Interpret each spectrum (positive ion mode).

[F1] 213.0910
213.091 / 86 C14H13O2+ (precursor)
198.067 / 37 C13H10O2+•
197.059 / 3
195.080 / 9 C14H11O+ loss of H2O
185.096 / 60 C13H13O+ loss of CO
170.072 / 27 C12H10O+•
169.101 / 16 C13H13+ loss of CO2
169.063 / 3
167.085 / 10 C13H11+ loss of CH2O2
165.070 / 7 C13H9+ loss of CH4O2
159.080 / 3
157.101 / 41 C12H13+ loss of C2O2
157.065 / 3
154.077 / 40 C12H10+•
153.069 / 18 C12H9+ loss of C2H4O2
152.062 / 8
145.064 / 4
144.057 / 2
143.085 / 6 C11H11+ loss of C3H2O2
142.077 / 100 C11H10+•
141.069 / 16 C11H9+ loss of C3H4O2
135.117 / 2
129.069 / 34 C10H9+ loss of C4H4O2
128.062 / 8
109.101 / 2
91.054 / 2
Which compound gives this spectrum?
Composition C14H13O2+; not identified further. Estimated probability 1.00. It comes off at 580 s.

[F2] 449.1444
413.120 / 2
395.112 / 7 C22H19O7+ loss of 3 H2O
369.095 / 3
353.101 / 5 C20H17O6+ loss of C2H8O4
327.085 / 6 C18H15O6+
315.087 / 6
303.086 / 40 C16H15O6+
287.054 / 8 C15H11O6+
285.078 / 3
281.065 / 6 C13H13O7+
263.055 / 89 C13H11O6+
245.044 / 93 C13H9O5+
245.020 / 2
237.039 / 7 C11H9O6+
235.061 / 3
221.044 / 13 C11H9O5+
219.029 / 53 C11H7O5+
217.049 / 8 C12H9O4+
213.040 / 5 C9H9O6+
203.034 / 11 C11H7O4+
195.061 / 3
195.029 / 100 C9H7O5+
195.008 / 4
191.034 / 7 C10H7O4+
183.029 / 12 C8H7O5+
179.034 / 5 C9H7O4+
177.054 / 40 C10H9O3+
177.018 / 4
171.029 / 3
165.018 / 10 C8H5O4+
153.018 / 16 C7H5O4+
151.075 / 3
143.118 / 3
135.044 / 11 C8H7O2+
86.096 / 5
85.028 / 10 C4H5O2+
What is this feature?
Likely formula C22H24O10 ([M+H]+, ion C22H25O10+). Likely class: Flavonoids. Estimated probability 0.99. It comes off at 578 s.

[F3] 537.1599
488.892 / 3
321.039 / 8
271.062 / 4
261.076 / 10 C14H13O5+
219.065 / 17 C12H11O4+
177.054 / 30 C10H9O3+
165.054 / 4
159.028 / 9 C6H7O5+
153.054 / 100 C8H9O3+
149.059 / 45 C9H9O2+
141.054 / 6 C7H9O3+
137.096 / 3
137.059 / 9 C8H9O2+
127.039 / 7 C6H7O3+
126.112 / 3
121.028 / 6 C7H5O2+
109.064 / 19 C7H9O+
85.028 / 5 C4H5O2+
Identity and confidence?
Likely formula C25H28O13 ([M+H]+, ion C25H29O13+). Estimated probability 0.91. It comes off at 591 s.

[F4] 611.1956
395.113 / 3
369.097 / 3
327.086 / 3 C18H15O6+
315.086 / 3
303.086 / 100 C16H15O6+
285.076 / 2 C16H13O5+
281.066 / 3 C13H13O7+
263.055 / 16 C13H11O6+
261.039 / 2 C13H9O6+
245.045 / 8 C13H9O5+
219.029 / 10 C11H7O5+
195.029 / 19 C9H7O5+
179.034 / 4 C9H7O4+
177.055 / 17 C10H9O3+
171.029 / 7
153.018 / 12 C7H5O4+
129.054 / 3 C6H9O3+
85.028 / 9 C4H5O2+
What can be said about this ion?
Level 2: Hesperidin | C28H34O15 | [M+H]+ | COc1ccc(C2CC(=O)c3c(O)cc(OC4OC(COC5OC(C)C(O)C(O)C5O)C(O)C(O)C4O)cc3O2)cc1O Alternative with the same formula: Neohesperidin (COc1ccc(C2CC(=O)c3c(O)cc(OC4OC(CO)C(O)C(O)C4OC4OC(C)C(O)C(O)C4O)cc3O2)cc1O). It comes off at 578 s.

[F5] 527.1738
527.174 / 100 C22H32NaO13+ (precursor)
509.125 / 6
497.162 / 5 C21H30NaO12+ loss of CH2O
496.155 / 9
495.149 / 2
478.148 / 2
467.153 / 13 C22H27O11+ loss of H5NaO2
401.103 / 2
397.110 / 5 C16H22NaO10+
389.103 / 3
384.099 / 21
383.091 / 9
365.191 / 2
357.116 / 44 C14H22NaO9+
355.100 / 3 C14H20NaO9+
341.121 / 5
329.120 / 1
315.107 / 1
313.125 / 1
307.081 / 1
297.093 / 2
285.095 / 1
281.081 / 45 C17H13O4+
271.059 / 9 C15H11O5+
269.100 / 1
255.065 / 54 C15H11O4+
213.073 / 14 C8H14NaO5+
193.047 / 1
192.039 / 12 C8H9NaO4+•
169.047 / 3 C6H10NaO4+
125.020 / 2
121.028 / 2
Best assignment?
Likely formula C22H32O13 ([M+Na]+, ion C22H32NaO13+). Estimated probability 0.97. It comes off at 589 s.

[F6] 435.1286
403.741 / 4
327.086 / 4 C18H15O6+
315.086 / 17 C17H15O6+
303.087 / 6
288.146 / 8
285.062 / 7
267.049 / 7 C12H11O7+
249.039 / 57 C12H9O6+
237.039 / 21 C11H9O6+
231.029 / 15 C12H7O5+
221.043 / 8 C11H9O5+
219.028 / 5 C11H7O5+
195.029 / 100 C9H7O5+
193.013 / 10 C9H5O5+
191.036 / 4
184.062 / 4
183.029 / 26 C8H7O5+
179.049 / 6 C13H7O+
177.054 / 12 C10H9O3+
165.018 / 31 C8H5O4+
162.022 / 4
160.086 / 12
159.083 / 17
151.075 / 5 C9H11O2+
132.910 / 3
127.112 / 4
121.029 / 3
Annotation?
Likely formula C21H22O10 ([M+H]+, ion C21H23O10+). Estimated probability 0.92. It comes off at 588 s.

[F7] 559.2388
253.143 / 80 C14H21O4+
235.132 / 100 C14H19O3+
217.122 / 5 C14H17O2+
207.137 / 5 C13H19O2+
205.122 / 12 C13H17O2+
189.127 / 6 C13H17O+
163.111 / 27 C11H15O+
127.038 / 8 C6H7O3+
103.038 / 3
What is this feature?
Composition C26H39O13+; not identified further. Estimated probability 0.99. It comes off at 581 s.

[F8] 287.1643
245.154 / 12
241.158 / 12 C17H21O+ loss of CH2O2
229.122 / 88 C15H17O2+ loss of C3H6O
227.143 / 33 C16H19O+ loss of C2H4O2
226.135 / 15 C16H18O+•
223.148 / 13 C17H19+ loss of CH2O2 + H2O
214.099 / 22 C14H14O2+•
212.119 / 19 C15H16O+•
211.111 / 40 C15H15O+ loss of C3H8O2
208.125 / 11 C16H16+•
203.106 / 18 C13H15O2+ loss of C5H8O
201.127 / 31 C14H17O+ loss of C4H6O2
199.148 / 17 C15H19+ loss of C3H4O3
187.111 / 52 C13H15O+
185.132 / 12 C14H17+
185.095 / 27 C13H13O+
183.117 / 28 C14H15+
181.101 / 12 C14H13+
161.096 / 11 C11H13O+
159.116 / 47 C12H15+
159.080 / 12 C11H11O+
157.101 / 38 C12H13+
151.075 / 37 C9H11O2+
145.101 / 11 C11H13+
143.085 / 13 C11H11+
131.085 / 42 C10H11+
123.080 / 48 C8H11O+
121.028 / 11 C7H5O2+
120.093 / 81 C9H12+•
119.085 / 100 C9H11+
117.069 / 19 C9H9+
111.080 / 12 C7H11O+
105.069 / 49 C8H9+
95.085 / 21 C7H11+
93.069 / 16 C7H9+
91.054 / 39 C7H7+
What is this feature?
Composition C18H23O3+; not identified further. Estimated probability 0.98. It comes off at 596 s.

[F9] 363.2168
345.205 / 7 C21H29O4+ loss of H2O
312.374 / 4
191.070 / 5 C11H11O3+
189.090 / 4
179.071 / 4
177.054 / 8 C10H9O3+
175.075 / 5 C11H11O2+
165.054 / 10 C9H9O3+
163.073 / 4
163.038 / 5 C9H7O3+
161.059 / 6 C10H9O2+
153.054 / 12 C8H9O3+
151.039 / 4
149.132 / 4
149.058 / 6
147.117 / 7 C11H15+
147.044 / 5 C9H7O2+
145.101 / 7 C11H13+
139.038 / 100 C7H7O3+
135.117 / 9 C10H15+
133.101 / 7 C10H13+
131.085 / 9 C10H11+
123.044 / 10 C7H7O2+
121.100 / 11 C9H13+
121.029 / 5 C7H5O2+
119.085 / 10 C9H11+
107.085 / 7 C8H11+
105.069 / 7 C8H9+
95.085 / 11 C7H11+
93.069 / 16 C7H9+
91.054 / 7 C7H7+
81.070 / 12 C6H9+
Best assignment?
Composition C21H31O5+; not identified further. Estimated probability 1.00. It comes off at 593 s.

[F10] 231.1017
213.091 / 48 C14H13O2+ loss of H2O
198.067 / 24 C13H10O2+•
195.080 / 7 C14H11O+ loss of 2 H2O
187.111 / 8 C13H15O+ loss of CO2
185.096 / 81 C13H13O+ loss of CH2O2
172.088 / 28 C12H12O+•
171.080 / 8 C12H11O+ loss of C2H4O2
170.072 / 24 C12H10O+•
169.101 / 13 C13H13+ loss of CH2O3
167.085 / 10 C13H11+ loss of CH2O2 + H2O
159.116 / 7 C12H15+ loss of C2O3
159.080 / 28 C11H11O+ loss of C3H4O2
158.072 / 27 C11H10O+•
157.101 / 63 C12H13+ loss of C2H2O3
157.064 / 8 C11H9O+ loss of C3H6O2
154.077 / 29 C12H10+•
153.070 / 5 C12H9+ loss of C2H6O3
152.062 / 7
146.073 / 7
145.064 / 29 C10H9O+ loss of C4H6O2
144.093 / 6
144.056 / 4
143.085 / 12 C11H11+ loss of C3H4O3
142.077 / 100 C11H10+•
141.069 / 21 C11H9+ loss of C3H6O3
133.064 / 4 C9H9O+ loss of C5H6O2
131.085 / 16 C10H11+
129.069 / 30 C10H9+
128.062 / 8
121.064 / 17 C8H9O+
117.070 / 4 C9H9+
115.054 / 5 C9H7+
105.069 / 7 C8H9+
95.049 / 7 C6H7O+
93.069 / 6 C7H9+
91.054 / 7 C7H7+
Best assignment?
Composition C14H15O3+; not identified further. Estimated probability 1.00. It comes off at 580 s.

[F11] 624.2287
499.951 / 5
376.306 / 13
358.297 / 11
324.130 / 5
323.127 / 6 C20H19O4+
311.128 / 79 C19H19O4+
292.111 / 8 C22H14N+
291.102 / 20
280.979 / 4
280.111 / 5 C21H14N+
279.102 / 91 C18H15O3+
263.107 / 5
259.073 / 5
251.107 / 74 C17H15O2+
247.075 / 16 C17H11O2+
219.081 / 10 C16H11O+
199.075 / 11 C13H11O2+
187.075 / 25 C12H11O2+
175.075 / 40 C11H11O2+
161.059 / 34 C10H9O2+
149.059 / 6 C9H9O2+
137.059 / 100 C8H9O2+
121.842 / 4
117.921 / 4
114.857 / 4
88.075 / 21
Which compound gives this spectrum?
Composition C29H38NO14+; not identified further. Likely class: 2-arylbenzofuran flavonoids. Estimated probability 0.95. It comes off at 597 s.

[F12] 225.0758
207.065 / 11 C11H11O4+ loss of H2O
192.042 / 65 C10H8O4+•
179.070 / 15 C10H11O3+ loss of CH2O2
177.018 / 9 C9H5O4+ loss of C2H8O
175.039 / 47 C10H7O3+ loss of CH6O2
174.031 / 5
164.047 / 16 C9H8O3+•
163.039 / 3 C9H7O3+ caffeoyl acylium
162.031 / 3
157.040 / 13
153.054 / 3 C8H9O3+ (piece *c1cc(OC)c(O)c(OC)c1)
149.023 / 16 C8H5O3+ loss of C3H8O2
147.044 / 95 C9H7O2+ coumaroyl acylium
146.036 / 4
145.028 / 5 C9H5O2+ loss of C2H8O3
136.052 / 4
135.044 / 6 C8H7O2+ loss of C3H6O3
132.020 / 7
129.044 / 2
129.034 / 4 C9H5O+ loss of C2H8O4
121.028 / 2 C7H5O2+
119.049 / 100 C8H7O+
118.041 / 11 C8H6O+•
117.033 / 2
101.039 / 2
91.054 / 61 C7H7+ benzyl/tropylium
What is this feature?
Putatively Sinapic acid (C11H12O5, [M+H]+): COc1cc(C=CC(=O)O)cc(OC)c1O. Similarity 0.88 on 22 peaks. It comes off at 584 s.

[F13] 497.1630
497.163 / 100 C21H30NaO12+ (precursor)
467.152 / 1
437.141 / 15 C19H26NaO10+ loss of C2H4O2
367.100 / 6
357.115 / 16 C14H22NaO9+
341.121 / 3 C14H22NaO8+
325.089 / 3 C13H18NaO8+
315.104 / 1 C12H20NaO8+
313.126 / 1 C15H21O7+
285.096 / 1 C13H17O7+
255.084 / 3 C10H16NaO6+
227.052 / 1 C8H12NaO6+
213.073 / 6 C8H14NaO5+
169.047 / 2 C6H10NaO4+
162.028 / 2
145.883 / 1
125.021 / 1
What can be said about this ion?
Likely formula C21H30O12 ([M+Na]+, ion C21H30NaO12+). Estimated probability 0.99. It comes off at 594 s.

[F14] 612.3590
612.359 / 4 C28H54NO13+ (precursor)
568.369 / 6
550.357 / 4
406.317 / 3
388.305 / 4
364.305 / 62 C19H42NO5+
346.295 / 100 C19H40NO4+
328.284 / 82 C19H38NO3+
310.274 / 10 C19H36NO2+
304.089 / 15
303.086 / 11 C16H15O6+
292.263 / 4 C19H34NO+
263.054 / 3
219.028 / 3
195.028 / 5 C9H7O5+
187.060 / 5 C8H11O5+
178.058 / 2
177.054 / 3
153.018 / 2
145.049 / 2
127.038 / 9 C6H7O3+
109.028 / 5 C6H5O2+
104.070 / 6 C4H10NO2+
97.028 / 2
85.028 / 7 C4H5O2+
What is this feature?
Best ion formula, uncertain: C28H54NO13+. Estimated probability 0.87. It comes off at 587 s.

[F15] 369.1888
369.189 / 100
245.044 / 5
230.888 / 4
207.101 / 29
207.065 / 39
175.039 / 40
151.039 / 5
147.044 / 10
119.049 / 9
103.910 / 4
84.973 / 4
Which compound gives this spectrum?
Unassigned. It comes off at 596 s.

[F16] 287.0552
287.055 / 100 C15H11O6+ (precursor)
269.045 / 1
259.060 / 2 C14H11O5+ loss of CO
245.045 / 16 C13H9O5+ loss of C2H2O
241.049 / 1 C14H9O4+ loss of CH2O2
231.066 / 1
221.043 / 1
213.054 / 1
199.039 / 1
195.029 / 13 C9H7O5+ loss of C6H4O
177.055 / 1
165.018 / 1 C8H5O4+
153.018 / 1 C7H5O4+
121.028 / 20 C7H5O2+
111.044 / 2
Best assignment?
Composition C15H11O6+; not identified further. Likely class: Coumarins and derivatives. Estimated probability 1.00. It comes off at 587 s.

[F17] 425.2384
381.152 / 21
365.068 / 4
339.139 / 9
337.070 / 6
327.144 / 12 C16H23O7+ loss of C3H14O3
313.281 / 4
159.116 / 4
145.049 / 7 C6H9O4+
143.033 / 6 C6H7O4+
139.111 / 3
131.085 / 5 C10H11+
129.054 / 20 C6H9O3+
127.039 / 11 C6H7O3+
121.101 / 5 C9H13+
120.946 / 3
119.085 / 4 C9H11+
118.018 / 3
109.028 / 6 C6H5O2+
97.028 / 8 C5H5O2+
93.070 / 4 C7H9+
85.028 / 100 C4H5O2+
83.049 / 12 C5H7O+
81.069 / 7 C6H9+
Annotation?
Likely formula C19H36O10 ([M+H]+, ion C19H37O10+). Estimated probability 0.91. It comes off at 589 s.

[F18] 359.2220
359.221 / 12 C22H31O4+ (precursor)
341.212 / 19
287.165 / 8
231.101 / 7 C14H15O3+
221.081 / 10 C12H13O4+
219.101 / 10 C13H15O3+
217.086 / 13
205.085 / 17 C12H13O3+
203.070 / 11 C12H11O3+
201.090 / 7 C13H13O2+
195.065 / 16 C10H11O4+
193.086 / 62 C11H13O3+
191.070 / 19 C11H11O3+
187.075 / 11 C12H11O2+
179.070 / 37 C10H11O3+
177.054 / 24 C10H9O3+
175.075 / 13 C11H11O2+
169.049 / 95 C8H9O4+
167.070 / 35 C9H11O3+
165.055 / 9
161.059 / 30 C10H9O2+
153.054 / 100 C8H9O3+
141.054 / 11 C7H9O3+
139.038 / 11 C7H7O3+
137.059 / 11 C8H9O2+
135.117 / 12 C10H15+
133.101 / 8 C10H13+
125.060 / 17 C7H9O2+
123.044 / 12 C7H7O2+
121.101 / 27 C9H13+
121.028 / 37 C7H5O2+
109.101 / 9 C8H13+
107.085 / 19 C8H11+
95.085 / 17 C7H11+
93.069 / 25 C7H9+
81.070 / 12 C6H9+
What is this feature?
Composition C22H31O4+; not identified further. Estimated probability 1.00. It comes off at 592 s.

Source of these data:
Species: Sorghum bicolor
Mass spectrometer: Orbitrap Fusion
Study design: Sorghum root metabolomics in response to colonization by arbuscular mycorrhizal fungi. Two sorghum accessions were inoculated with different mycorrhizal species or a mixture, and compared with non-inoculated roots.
Sample: strain: accession PI56; material: root; method: HSS T3 reversed-phase LC, positive ESI, Orbitrap Fusion
Study: Sorghum Root Metabolomics
